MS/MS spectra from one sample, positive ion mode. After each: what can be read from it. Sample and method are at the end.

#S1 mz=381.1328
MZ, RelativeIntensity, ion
107.049, 100, C7H7O+
181.050, 72, C9H9O4+
287.091, 56, C16H15O5+
139.041, 30, 
275.095, 14, 
288.094, 10, 
108.053, 9, 
87.044, 9, C4H7O2+
193.050, 8, C10H9O4+
163.041, 8, 
81.071, 6, C6H9+
169.052, 5, 
107.087, 5, C8H11+
183.032, 4, 
95.086, 4, C7H11+
182.055, 4, 
135.119, 4, 
109.102, 4, 
121.102, 3, 
159.118, 3, 
133.102, 3, 
161.135, 3, 
Ion C22H21O6+, likely [M+H]+ of C22H20O6; structure open. Likely class: Diarylheptanoids. (p = 0.97). tR 4.6 min.
Chance of each structure for C22H20O6 [M+H]+: O=C(CCc1ccc(O)cc1)c1c(O)cc(O)c(Cc2ccccc2O)c1O (in silico): 17% | CC(=O)c1c(O)c(Cc2ccccc2O)c(O)c(Cc2ccccc2O)c1O: 4% | something else: 79%

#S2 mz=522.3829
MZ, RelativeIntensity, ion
132.102, 100, C6H14NO2+
86.096, 78, C5H12N+
468.348, 46, C30H46NO3+
337.252, 37, 
126.022, 24, 
319.241, 21, 
486.359, 20, C30H48NO4+
159.117, 19, C12H15+
107.085, 19, C8H11+
209.133, 19, C16H17+
469.350, 18, 
197.081, 18, C10H13O4+
95.086, 16, C7H11+
227.143, 15, C16H19O+
161.132, 15, C12H17+
338.256, 15, 
135.117, 14, C10H15+
147.117, 14, C11H15+
121.101, 14, C9H13+
81.070, 13, C6H9+
213.164, 13, C16H21+
145.102, 13, C11H13+
109.101, 13, C8H13+
286.179, 12, C18H24NO2+
199.149, 12, C15H19+
119.086, 11, C9H11+
201.164, 11, C15H21+
214.147, 11, 
185.133, 10, C14H17+
184.073, 10, C9H12O4+•
506.325, 10, 
133.104, 10, 
105.070, 9, C8H9+
149.133, 9, C11H17+
93.070, 9, C7H9+
175.148, 9, C13H19+
Ion C30H52NO6+, likely [M+H]+ of C30H51NO6; structure open. Likely class: Steroids and steroid derivatives. (p = 0.94). tR 4.6 min.
Chance of each structure for C30H51NO6 [M+H]+: CC(C)CC(NC(=O)CCC(C)C1CCC2C3C(O)C(O)C4CC(O)CCC4(C)C3CCC12C)C(=O)O (in silico): 20% | Ile/Leu-gMCA, CCC(C)C(NC(=O)CCC(C)C1CCC2C3C(O)C(O)C4CC(O)CCC4(C)C3CCC12C)C(=O)O (in silico): 3% | something else: 77%

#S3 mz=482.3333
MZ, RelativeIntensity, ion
75.026, 100, C3H7S+
428.298, 41, C27H42NOS+
92.053, 29, C3H10NS+
337.252, 21, C24H33O+
429.301, 14, 
446.309, 13, C27H44NO2S+
174.095, 13, C8H16NOS+
319.241, 12, C24H31+
209.132, 10, C16H17+
213.164, 10, C16H21+
126.022, 7, C2H8NO3S+
227.143, 7, C16H19O+
159.117, 6, C12H15+
227.179, 6, C17H23+
199.148, 6, C15H19+
338.255, 6, 
147.117, 5, C11H15+
107.085, 5, C8H11+
161.132, 5, C12H17+
201.164, 4, C15H21+
133.101, 4, C10H13+
447.309, 4, 
145.101, 4, C11H13+
81.070, 4, C6H9+
95.085, 4, C7H11+
211.148, 4, 
135.117, 4, 
121.101, 4, 
76.030, 4, 
241.195, 4, 
225.164, 4, 
119.086, 3, 
185.133, 3, 
320.245, 3, 
380.295, 3, 
77.022, 3, 
Composition C27H48NO4S+; not identified further. Likely class: Steroids and steroid derivatives. (p = 1.00). tR 4.5 min.

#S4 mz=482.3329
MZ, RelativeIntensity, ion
75.027, 100, C3H7S+
92.053, 27, C3H10NS+
126.022, 25, C2H8NO3S+
464.281, 16, 
428.298, 15, C27H42NOS+
446.309, 13, C27H44NO2S+
337.252, 11, C24H33O+
161.132, 11, C12H17+
201.164, 10, C15H21+
147.117, 9, C11H15+
175.148, 8, C13H19+
159.117, 8, C12H15+
135.117, 7, C10H15+
208.064, 7, C7H14NO4S+
429.301, 7, 
95.086, 7, C7H11+
215.180, 7, C16H23+
133.101, 6, C10H13+
319.241, 6, C24H31+
149.133, 6, C11H17+
339.268, 6, C24H35O+
81.070, 6, C6H9+
107.086, 6, C8H11+
121.101, 6, C9H13+
174.095, 6, C8H16NOS+
213.164, 6, C16H21+
465.285, 6, 
145.101, 5, C11H13+
199.148, 5, C15H19+
119.086, 5, C9H11+
109.101, 5, C8H13+
173.133, 4, C13H17+
177.127, 4, C12H17O+
447.320, 4, 
321.258, 4, 
105.070, 4, 
Ion C27H48NO4S+, likely [M+H]+ of C27H47NO4S; structure open. (p = 0.97). tR 4.2 min.
Chance of each structure for C27H47NO4S [M+H]+: CSCCNC(=O)CCC(C)C1CCC2C3C(O)C(O)C4CC(O)CCC4(C)C3CCC12C: 46% | CSCCNC(=O)CCC(C)C1CCC2C3C(O)CC4CC(O)CCC4(C)C3CC(O)C12C: 16% | something else: 38%

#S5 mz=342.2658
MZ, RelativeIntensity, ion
85.029, 100, C4H5O2+
342.264, 43, C19H36NO4+ precursor
60.081, 11, C3H10N+
240.232, 9, C15H30NO+
283.189, 8, C16H27O4+
147.117, 8, C11H15+
135.117, 8, C10H15+
161.132, 6, C12H17+
149.133, 5, C11H17+
163.148, 5, C12H19+
95.086, 5, C7H11+
81.070, 5, C6H9+
86.032, 4, 
107.086, 4, 
121.101, 4, 
181.159, 4, 
93.070, 3, 
109.101, 3, 
Composition C19H36NO4+; not identified further. Likely class: Fatty Acyls. (p = 1.00). tR 4.4 min.

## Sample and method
Species: Mus musculus
Mass spectrometer: Q-Exactive
Preparation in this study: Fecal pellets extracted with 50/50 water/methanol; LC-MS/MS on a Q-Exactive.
Treatment: room air control
Time: collection 7
Cage: 11
Medium: high-fat diet
Setting: On counter
Material: feces
Genotype: LDLR knockout
Extract: 50/50 water/methanol
Dose: 4 weeks
Latitude and longitude as deposited: 32.84 N, 117.26 W
Title: Mouse Fecal Metabolites
MassIVE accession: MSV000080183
